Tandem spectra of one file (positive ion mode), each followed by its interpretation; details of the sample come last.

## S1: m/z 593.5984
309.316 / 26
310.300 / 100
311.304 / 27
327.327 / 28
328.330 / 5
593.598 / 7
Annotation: Formula only (level 4): C38H76N2O2, [M+H]+. RT = 554 s.
Assigned peaks: 593.598 C38H77N2O2+ (precursor) | 327.327 C21H43O2+ | 309.316 C21H41O+

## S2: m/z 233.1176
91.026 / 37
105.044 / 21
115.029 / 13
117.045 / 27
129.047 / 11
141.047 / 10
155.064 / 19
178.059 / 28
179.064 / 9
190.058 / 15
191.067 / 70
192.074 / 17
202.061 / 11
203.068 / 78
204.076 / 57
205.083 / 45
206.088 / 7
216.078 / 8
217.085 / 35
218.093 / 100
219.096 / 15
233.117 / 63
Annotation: Level 4: C12H16F3O+. RT = 157 s.
Assigned peaks: 233.117 C12H16F3O+ (precursor) | 217.085 C11H12F3O+ loss of CH4 | 205.083 C10H12F3O+ loss of C2H4 | 203.068 C10H10F3O+ loss of C2H6 | 191.067 C9H10F3O+ loss of C3H6

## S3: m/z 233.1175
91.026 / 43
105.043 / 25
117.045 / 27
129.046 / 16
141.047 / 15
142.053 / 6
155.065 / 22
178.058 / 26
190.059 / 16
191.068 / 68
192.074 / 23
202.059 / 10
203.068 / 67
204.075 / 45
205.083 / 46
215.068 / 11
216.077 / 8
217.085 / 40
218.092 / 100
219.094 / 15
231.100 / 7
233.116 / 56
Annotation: The ion is best explained as C12H16F3O+. RT = 160 s.
Assigned peaks: 233.116 C12H16F3O+ (precursor) | 217.085 C11H12F3O+ loss of CH4 | 205.083 C10H12F3O+ loss of C2H4 | 203.068 C10H10F3O+ loss of C2H6 | 191.068 C9H10F3O+ loss of C3H6

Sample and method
Mass spectrometer: maXis
Study design: Cyanobacteria crude extracts and solid-phase extraction (SPE) fractions were analysed by LC-MS/MS for molecular networking. The runs include extracts, fractions, pooled QC and methanol blanks, with no designed comparison between conditions.
Run type: pooled QC
Method: C18 reversed phase, ESI, maXis Q-TOF
Dataset: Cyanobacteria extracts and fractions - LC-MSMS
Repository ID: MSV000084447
